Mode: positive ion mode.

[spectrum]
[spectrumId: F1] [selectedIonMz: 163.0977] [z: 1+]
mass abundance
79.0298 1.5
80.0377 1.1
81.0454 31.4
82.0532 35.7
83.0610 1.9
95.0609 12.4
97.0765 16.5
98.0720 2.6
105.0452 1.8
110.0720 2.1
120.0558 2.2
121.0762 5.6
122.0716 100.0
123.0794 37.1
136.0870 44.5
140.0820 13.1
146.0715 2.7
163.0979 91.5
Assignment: The ion is C8H11N4+. (p = 1.00). tR 671 s.
Peaks:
- 163.0979 = C8H11N4+ precursor
- 136.0870 = C7H10N3+ loss of HCN
- 123.0794 = C6H9N3+•
- 122.0716 = C6H8N3+ loss of C2H3N
- 121.0762 = C7H9N2+ loss of CH2N2
- 97.0765 = C5H9N2+ loss of C3H2N2
- 95.0609 = C5H7N2+ loss of C3H4N2
- 81.0454 = C4H5N2+ loss of C4H6N2

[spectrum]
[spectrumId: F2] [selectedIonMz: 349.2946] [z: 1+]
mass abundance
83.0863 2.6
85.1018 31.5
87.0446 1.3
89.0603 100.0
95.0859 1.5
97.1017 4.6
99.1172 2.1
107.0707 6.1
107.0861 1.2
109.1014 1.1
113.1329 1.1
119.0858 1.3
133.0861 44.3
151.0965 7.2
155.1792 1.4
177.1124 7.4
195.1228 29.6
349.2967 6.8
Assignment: The ion is C19H41O5+. Likely class: Organooxygen compounds. (p = 1.00). tR 630 s.
Peaks:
- 349.2967 = C19H41O5+ precursor
- 195.1228 = C8H19O5+ loss of C11H22
- 151.0965 = C6H15O4+ loss of C13H26O
- 107.0707 = C4H11O3+
- 97.1017 = C7H13+
- 85.1018 = C6H13+

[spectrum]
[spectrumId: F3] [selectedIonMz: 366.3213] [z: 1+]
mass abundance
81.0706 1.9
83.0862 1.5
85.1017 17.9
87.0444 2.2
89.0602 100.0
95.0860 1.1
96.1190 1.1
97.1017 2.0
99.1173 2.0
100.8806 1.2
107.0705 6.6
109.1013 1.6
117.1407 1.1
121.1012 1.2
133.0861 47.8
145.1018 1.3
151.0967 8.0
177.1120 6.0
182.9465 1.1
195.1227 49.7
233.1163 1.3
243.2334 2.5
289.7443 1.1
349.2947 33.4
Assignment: Likely formula C19H40O5 ([M+NH4]+, ion C19H44NO5+). Likely class: Organooxygen compounds. (p = 0.99). tR 648 s.
Candidates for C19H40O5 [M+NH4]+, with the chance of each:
- 2-[2-[2-(2-undecoxyethoxy)ethoxy]ethoxy]ethanol, CCCCCCCCCCCOCCOCCOCCOCCO 0.49
- none of these 0.51
Peaks:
- 349.2947 = C19H41O5+ loss of NH3
- 195.1227 = C8H19O5+ loss of C11H25N
- 151.0967 = C6H15O4+
- 107.0705 = C4H11O3+
- 85.1017 = C6H13+

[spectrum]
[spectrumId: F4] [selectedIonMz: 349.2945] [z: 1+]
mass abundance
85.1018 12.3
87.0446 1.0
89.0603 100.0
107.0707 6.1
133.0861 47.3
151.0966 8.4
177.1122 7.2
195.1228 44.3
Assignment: The ion is C19H41O5+. Likely class: Organooxygen compounds. (p = 1.00). tR 636 s.
Peaks:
- 195.1228 = C8H19O5+ loss of C11H22
- 151.0966 = C6H15O4+ loss of C13H26O
- 107.0707 = C4H11O3+
- 85.1018 = C6H13+

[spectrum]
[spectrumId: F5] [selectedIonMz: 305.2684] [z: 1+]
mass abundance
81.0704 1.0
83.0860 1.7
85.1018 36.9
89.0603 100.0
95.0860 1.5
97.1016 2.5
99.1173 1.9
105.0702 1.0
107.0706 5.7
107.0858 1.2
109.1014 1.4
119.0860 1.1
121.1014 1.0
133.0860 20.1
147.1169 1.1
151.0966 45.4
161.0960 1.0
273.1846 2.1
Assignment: The ion is C17H37O4+. Likely class: Organooxygen compounds. (p = 1.00). tR 631 s.
Peaks:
- 151.0966 = C6H15O4+ loss of C11H22
- 107.0706 = C4H11O3+ loss of C13H26O
- 85.1018 = C6H13+

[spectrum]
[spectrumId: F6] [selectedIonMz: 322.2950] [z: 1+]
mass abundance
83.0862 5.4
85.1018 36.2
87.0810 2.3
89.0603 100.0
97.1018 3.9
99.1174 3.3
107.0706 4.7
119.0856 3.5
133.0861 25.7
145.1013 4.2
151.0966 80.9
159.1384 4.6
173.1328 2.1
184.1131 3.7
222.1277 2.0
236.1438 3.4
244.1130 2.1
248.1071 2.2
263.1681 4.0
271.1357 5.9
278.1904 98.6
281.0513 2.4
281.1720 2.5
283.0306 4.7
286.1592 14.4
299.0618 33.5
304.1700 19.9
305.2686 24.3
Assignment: Likely formula C17H36O4 ([M+NH4]+, ion C17H40NO4+). Likely class: Organooxygen compounds. (p = 0.98). tR 629 s.
Peaks:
- 305.2686 = C17H37O4+ loss of NH3
- 159.1384 = C9H19O2+ loss of C8H21NO2
- 151.0966 = C6H15O4+ loss of C11H25N
- 107.0706 = C4H11O3+
- 85.1018 = C6H13+
- 83.0862 = C6H11+

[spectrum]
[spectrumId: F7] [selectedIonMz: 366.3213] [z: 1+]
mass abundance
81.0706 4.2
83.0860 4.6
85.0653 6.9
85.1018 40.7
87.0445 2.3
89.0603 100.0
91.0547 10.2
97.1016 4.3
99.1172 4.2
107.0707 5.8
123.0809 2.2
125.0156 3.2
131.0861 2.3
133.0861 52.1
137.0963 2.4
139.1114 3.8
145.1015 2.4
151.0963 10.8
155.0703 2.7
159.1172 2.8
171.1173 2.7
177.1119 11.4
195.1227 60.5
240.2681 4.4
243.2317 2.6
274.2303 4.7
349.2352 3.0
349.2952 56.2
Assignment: Likely formula C19H40O5 ([M+NH4]+, ion C19H44NO5+). Likely class: Organooxygen compounds. (p = 0.97). tR 628 s.
Candidates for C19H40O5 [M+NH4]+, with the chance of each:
- 2-[2-[2-(2-undecoxyethoxy)ethoxy]ethoxy]ethanol, CCCCCCCCCCCOCCOCCOCCOCCO 0.49
- none of these 0.51
Peaks:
- 349.2952 = C19H41O5+ loss of NH3
- 195.1227 = C8H19O5+ loss of C11H25N
- 151.0963 = C6H15O4+
- 107.0707 = C4H11O3+
- 99.1172 = C7H15+
- 97.1016 = C7H13+
- 91.0547 = C7H7+
- 85.1018 = C6H13+
- 85.0653 = C5H9O+
- 83.0860 = C6H11+
- 81.0706 = C6H9+

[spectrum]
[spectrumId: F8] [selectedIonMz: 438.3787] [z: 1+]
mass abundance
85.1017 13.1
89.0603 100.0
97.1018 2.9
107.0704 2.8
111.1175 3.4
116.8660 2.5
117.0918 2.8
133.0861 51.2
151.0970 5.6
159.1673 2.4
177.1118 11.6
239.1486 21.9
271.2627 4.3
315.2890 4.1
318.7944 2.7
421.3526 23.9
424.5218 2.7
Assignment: Likely formula C23H48O6 ([M+NH4]+, ion C23H52NO6+). Likely class: Organooxygen compounds. (p = 0.98). tR 667 s.
Candidates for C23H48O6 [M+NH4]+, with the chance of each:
- 2-[2-[2-[2-(2-tridecoxyethoxy)ethoxy]ethoxy]ethoxy]ethanol, CCCCCCCCCCCCCOCCOCCOCCOCCOCCO 0.30
- none of these 0.70
Peaks:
- 421.3526 = C23H49O6+ loss of NH3
- 239.1486 = C10H23O6+ loss of C13H29N
- 151.0970 = C6H15O4+
- 85.1017 = C6H13+

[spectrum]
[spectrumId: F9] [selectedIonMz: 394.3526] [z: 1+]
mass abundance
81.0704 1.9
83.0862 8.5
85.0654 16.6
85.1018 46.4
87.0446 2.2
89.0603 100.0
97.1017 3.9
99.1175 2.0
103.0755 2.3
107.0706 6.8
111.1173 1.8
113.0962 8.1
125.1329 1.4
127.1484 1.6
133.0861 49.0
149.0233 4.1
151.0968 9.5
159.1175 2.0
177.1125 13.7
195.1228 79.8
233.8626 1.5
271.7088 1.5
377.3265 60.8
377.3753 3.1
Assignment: Likely formula C21H44O5 ([M+NH4]+, ion C21H48NO5+). Likely class: Organooxygen compounds. (p = 0.98). tR 651 s.
Candidates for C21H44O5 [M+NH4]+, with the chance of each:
- 2-[2-[2-(2-tridecoxyethoxy)ethoxy]ethoxy]ethanol, CCCCCCCCCCCCCOCCOCCOCCOCCO 0.39
- 2-[2-[2-[2-(11-methyldodecoxy)ethoxy]ethoxy]ethoxy]ethanol, CC(C)CCCCCCCCCCOCCOCCOCCOCCO 0.11
- CCCCCCCCCC(C)CCOCCOCCOCCOCCO (in silico) 0.03
- none of these 0.47
Peaks:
- 377.3265 = C21H45O5+ loss of NH3
- 195.1228 = C8H19O5+ loss of C13H29N
- 151.0968 = C6H15O4+
- 113.0962 = C7H13O+
- 107.0706 = C4H11O3+
- 85.1018 = C6H13+
- 85.0654 = C5H9O+
- 83.0862 = C6H11+

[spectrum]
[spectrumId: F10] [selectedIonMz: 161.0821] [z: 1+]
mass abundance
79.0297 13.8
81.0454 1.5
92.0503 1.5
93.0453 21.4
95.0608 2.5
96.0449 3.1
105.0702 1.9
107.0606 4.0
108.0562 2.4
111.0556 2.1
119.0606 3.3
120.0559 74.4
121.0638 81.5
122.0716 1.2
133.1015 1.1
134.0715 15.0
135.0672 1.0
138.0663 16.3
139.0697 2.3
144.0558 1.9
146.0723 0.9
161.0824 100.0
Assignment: The ion is C8H9N4+. (p = 1.00). tR 669 s.
Peaks:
- 161.0824 = C8H9N4+ precursor
- 134.0715 = C7H8N3+ loss of HCN
- 121.0638 = C6H7N3+•
- 120.0559 = C6H6N3+ loss of C2H3N
- 119.0606 = C7H7N2+ loss of CH2N2
- 107.0606 = C6H7N2+ loss of C2H2N2
- 93.0453 = C5H5N2+ loss of C3H4N2
- 79.0297 = C4H3N2+ loss of C4H6N2

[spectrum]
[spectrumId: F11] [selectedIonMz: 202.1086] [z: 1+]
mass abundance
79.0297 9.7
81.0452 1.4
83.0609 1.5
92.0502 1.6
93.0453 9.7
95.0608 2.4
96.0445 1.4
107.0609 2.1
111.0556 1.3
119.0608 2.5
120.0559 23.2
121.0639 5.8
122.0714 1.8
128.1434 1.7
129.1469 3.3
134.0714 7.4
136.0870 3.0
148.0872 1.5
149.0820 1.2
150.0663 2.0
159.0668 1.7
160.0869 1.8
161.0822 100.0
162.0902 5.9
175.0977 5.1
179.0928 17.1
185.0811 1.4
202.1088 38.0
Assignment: The ion is C10H12N5+. (p = 0.99). tR 674 s.
Peaks:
- 202.1088 = C10H12N5+ precursor
- 175.0977 = C9H11N4+ loss of HCN
- 161.0822 = C8H9N4+ loss of C2H3N
- 134.0714 = C7H8N3+ loss of C3H4N2
- 120.0559 = C6H6N3+ loss of C4H6N2
- 93.0453 = C5H5N2+ loss of C5H7N3
- 79.0297 = C4H3N2+ loss of C6H9N3

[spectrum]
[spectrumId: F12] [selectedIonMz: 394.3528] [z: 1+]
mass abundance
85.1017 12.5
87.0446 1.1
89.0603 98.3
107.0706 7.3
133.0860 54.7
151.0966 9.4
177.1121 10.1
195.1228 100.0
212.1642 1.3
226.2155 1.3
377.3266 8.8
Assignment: Likely formula C21H44O5 ([M+NH4]+, ion C21H48NO5+). Likely class: Organooxygen compounds. (p = 0.98). tR 663 s.
Candidates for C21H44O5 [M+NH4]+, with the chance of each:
- 2-[2-[2-(2-tridecoxyethoxy)ethoxy]ethoxy]ethanol, CCCCCCCCCCCCCOCCOCCOCCOCCO 0.13
- 2-[2-[2-(2-tridecan-7-yloxyethoxy)ethoxy]ethoxy]ethanol, CCCCCCC(CCCCCC)OCCOCCOCCOCCO 0.06
- CCCCCCCCCCCC(C)OCCOCCOCCOCCO (in silico) 0.04
- none of these 0.77
Peaks:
- 377.3266 = C21H45O5+ loss of NH3
- 195.1228 = C8H19O5+ loss of C13H29N
- 151.0966 = C6H15O4+
- 107.0706 = C4H11O3+
- 85.1017 = C6H13+

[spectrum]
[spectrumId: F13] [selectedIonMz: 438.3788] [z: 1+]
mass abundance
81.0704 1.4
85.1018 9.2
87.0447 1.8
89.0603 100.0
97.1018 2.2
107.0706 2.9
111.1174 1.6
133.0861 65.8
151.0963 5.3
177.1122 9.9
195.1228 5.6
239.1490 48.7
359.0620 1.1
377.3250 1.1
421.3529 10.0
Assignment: Likely formula C23H48O6 ([M+NH4]+, ion C23H52NO6+). Likely class: Organooxygen compounds. (p = 0.98). tR 661 s.
Candidates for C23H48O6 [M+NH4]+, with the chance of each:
- 2-[2-[2-[2-(2-tridecoxyethoxy)ethoxy]ethoxy]ethoxy]ethanol, CCCCCCCCCCCCCOCCOCCOCCOCCOCCO 0.30
- none of these 0.70
Peaks:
- 421.3529 = C23H49O6+ loss of NH3
- 239.1490 = C10H23O6+ loss of C13H29N
- 195.1228 = C8H19O5+
- 151.0963 = C6H15O4+
- 85.1018 = C6H13+

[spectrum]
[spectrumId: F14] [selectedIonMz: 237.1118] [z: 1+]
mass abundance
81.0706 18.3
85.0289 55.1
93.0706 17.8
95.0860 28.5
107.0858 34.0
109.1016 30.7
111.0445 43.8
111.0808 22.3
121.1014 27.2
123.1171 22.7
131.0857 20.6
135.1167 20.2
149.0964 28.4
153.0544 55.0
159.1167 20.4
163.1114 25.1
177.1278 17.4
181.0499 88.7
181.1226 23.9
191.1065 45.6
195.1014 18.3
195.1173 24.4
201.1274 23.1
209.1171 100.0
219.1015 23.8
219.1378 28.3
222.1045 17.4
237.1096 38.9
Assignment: The ion is C13H17O4+. (p = 0.99). tR 626 s.
Peaks:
- 219.1015 = C13H15O3+ loss of H2O
- 209.1171 = C12H17O3+ loss of CO
- 195.1014 = C11H15O3+ loss of C2H2O
- 191.1065 = C12H15O2+ loss of CH2O2
- 181.1226 = C11H17O2+ loss of C2O2
- 181.0499 = C9H9O4+ loss of C4H8
- 163.1114 = C11H15O+ loss of C2H2O3
- 159.1167 = C12H15+ loss of CH2O4
- 153.0544 = C8H9O3+ loss of C5H8O
- 149.0964 = C10H13O+ loss of C3H4O3
- 135.1167 = C10H15+ loss of C3H2O4
- 131.0857 = C10H11+ loss of C3H6O4
- 123.1171 = C9H15+ loss of C4H2O4
- 121.1014 = C9H13+ loss of C4H4O4
- 111.0808 = C7H11O+ loss of C6H6O3
- 111.0445 = C6H7O2+ loss of C7H10O2
- 109.1016 = C8H13+ loss of C5H4O4
- 107.0858 = C8H11+ loss of C5H6O4
- 95.0860 = C7H11+ loss of C6H6O4
- 93.0706 = C7H9+ loss of C6H8O4
- 85.0289 = C4H5O2+ loss of C9H12O2
- 81.0706 = C6H9+ loss of C7H8O4

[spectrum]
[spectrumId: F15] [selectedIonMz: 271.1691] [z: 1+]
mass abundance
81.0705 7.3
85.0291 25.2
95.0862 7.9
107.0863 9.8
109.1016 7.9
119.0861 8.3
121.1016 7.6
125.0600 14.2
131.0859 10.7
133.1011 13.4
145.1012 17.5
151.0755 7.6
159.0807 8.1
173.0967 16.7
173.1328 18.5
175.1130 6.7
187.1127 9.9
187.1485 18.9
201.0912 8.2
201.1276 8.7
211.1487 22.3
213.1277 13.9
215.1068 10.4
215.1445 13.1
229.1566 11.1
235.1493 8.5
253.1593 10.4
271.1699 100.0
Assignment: The ion is C18H23O2+. (p = 0.99). tR 646 s.
Peaks:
- 271.1699 = C18H23O2+ precursor
- 253.1593 = C18H21O+ loss of H2O
- 235.1493 = C18H19+ loss of 2 H2O
- 215.1445 = C15H19O+ loss of C3H4O
- 215.1068 = C14H15O2+ loss of C4H8
- 213.1277 = C15H17O+ loss of C3H6O
- 211.1487 = C16H19+ loss of C2H4O2
- 201.1276 = C14H17O+ loss of C4H6O
- 201.0912 = C13H13O2+ loss of C5H10
- 187.1485 = C14H19+ loss of C4H4O2
- 187.1127 = C13H15O+ loss of C5H8O
- 175.1130 = C12H15O+ loss of C6H8O
- 173.1328 = C13H17+ loss of C5H6O2
- 173.0967 = C12H13O+ loss of C6H10O
- 159.0807 = C11H11O+ loss of C7H12O
- 151.0755 = C9H11O2+ loss of C9H12
- 145.1012 = C11H13+ loss of C7H10O2
- 133.1011 = C10H13+ loss of C8H10O2
- 131.0859 = C10H11+ loss of C8H12O2
- 125.0600 = C7H9O2+ loss of C11H14
- 121.1016 = C9H13+ loss of C9H10O2
- 119.0861 = C9H11+ loss of C9H12O2
- 109.1016 = C8H13+ loss of C10H10O2
- 107.0863 = C8H11+ loss of C10H12O2
- 95.0862 = C7H11+ loss of C11H12O2
- 85.0291 = C4H5O2+ loss of C14H18
- 81.0705 = C6H9+ loss of C12H14O2

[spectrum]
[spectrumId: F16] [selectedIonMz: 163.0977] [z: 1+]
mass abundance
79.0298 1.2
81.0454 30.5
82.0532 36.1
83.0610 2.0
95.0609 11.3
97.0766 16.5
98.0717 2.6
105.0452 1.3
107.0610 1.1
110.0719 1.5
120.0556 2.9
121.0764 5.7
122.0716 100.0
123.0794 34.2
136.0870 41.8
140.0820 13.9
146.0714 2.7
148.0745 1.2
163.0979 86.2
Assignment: The ion is C8H11N4+. (p = 1.00). tR 664 s.
Peaks:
- 163.0979 = C8H11N4+ precursor
- 136.0870 = C7H10N3+ loss of HCN
- 123.0794 = C6H9N3+•
- 122.0716 = C6H8N3+ loss of C2H3N
- 121.0764 = C7H9N2+ loss of CH2N2
- 97.0766 = C5H9N2+ loss of C3H2N2
- 95.0609 = C5H7N2+ loss of C3H4N2
- 81.0454 = C4H5N2+ loss of C4H6N2

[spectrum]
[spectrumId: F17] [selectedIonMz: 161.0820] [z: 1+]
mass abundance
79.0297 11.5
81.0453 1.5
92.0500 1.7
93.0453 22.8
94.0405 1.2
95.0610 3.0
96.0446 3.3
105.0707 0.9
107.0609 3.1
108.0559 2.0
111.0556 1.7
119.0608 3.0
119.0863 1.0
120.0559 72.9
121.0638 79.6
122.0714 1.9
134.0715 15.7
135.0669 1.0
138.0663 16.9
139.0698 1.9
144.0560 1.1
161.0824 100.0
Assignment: The ion is C8H9N4+. (p = 1.00). tR 675 s.
Peaks:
- 161.0824 = C8H9N4+ precursor
- 134.0715 = C7H8N3+ loss of HCN
- 121.0638 = C6H7N3+•
- 120.0559 = C6H6N3+ loss of C2H3N
- 93.0453 = C5H5N2+ loss of C3H4N2
- 79.0297 = C4H3N2+ loss of C4H6N2

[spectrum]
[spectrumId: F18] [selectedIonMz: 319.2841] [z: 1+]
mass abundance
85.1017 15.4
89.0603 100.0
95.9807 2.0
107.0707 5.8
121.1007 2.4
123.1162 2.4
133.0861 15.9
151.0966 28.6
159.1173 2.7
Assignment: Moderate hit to Triethylene Glycol Monododecyl Ether, CCCCCCCCCCCCOCCOCCOCCO; C18H38O4 as [M+H]+. The formula is firmer than the structure. Branching and double-bond position are not determined by this spectrum. tR 668 s.
Peaks:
- 151.0966 = C6H15O4+ loss of C12H24
- 107.0707 = C4H11O3+
- 85.1017 = C6H13+

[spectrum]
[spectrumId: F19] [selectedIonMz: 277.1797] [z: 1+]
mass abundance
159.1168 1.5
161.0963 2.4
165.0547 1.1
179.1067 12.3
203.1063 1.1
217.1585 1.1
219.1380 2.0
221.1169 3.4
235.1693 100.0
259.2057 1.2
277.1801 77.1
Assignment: The ion is C17H25O3+. May be an in-source fragment. (p = 0.99). tR 628 s.
Peaks:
- 277.1801 = C17H25O3+ precursor
- 235.1693 = C15H23O2+ loss of C2H2O
- 179.1067 = C11H15O2+ loss of C6H10O

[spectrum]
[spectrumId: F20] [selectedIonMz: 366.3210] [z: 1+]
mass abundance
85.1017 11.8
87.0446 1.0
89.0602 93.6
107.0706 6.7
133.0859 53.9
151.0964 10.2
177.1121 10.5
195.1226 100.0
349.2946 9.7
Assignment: Likely formula C19H40O5 ([M+NH4]+, ion C19H44NO5+). Likely class: Organooxygen compounds. (p = 0.99). tR 636 s.
Candidates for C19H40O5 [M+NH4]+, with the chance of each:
- 2-[2-[2-(2-undecoxyethoxy)ethoxy]ethoxy]ethanol, CCCCCCCCCCCOCCOCCOCCOCCO 0.49
- none of these 0.51
Peaks:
- 349.2946 = C19H41O5+ loss of NH3
- 195.1226 = C8H19O5+ loss of C11H25N
- 151.0964 = C6H15O4+
- 107.0706 = C4H11O3+
- 85.1017 = C6H13+

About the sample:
Source given for the study: environmental samples
Instrument: Q Exactive
Preparation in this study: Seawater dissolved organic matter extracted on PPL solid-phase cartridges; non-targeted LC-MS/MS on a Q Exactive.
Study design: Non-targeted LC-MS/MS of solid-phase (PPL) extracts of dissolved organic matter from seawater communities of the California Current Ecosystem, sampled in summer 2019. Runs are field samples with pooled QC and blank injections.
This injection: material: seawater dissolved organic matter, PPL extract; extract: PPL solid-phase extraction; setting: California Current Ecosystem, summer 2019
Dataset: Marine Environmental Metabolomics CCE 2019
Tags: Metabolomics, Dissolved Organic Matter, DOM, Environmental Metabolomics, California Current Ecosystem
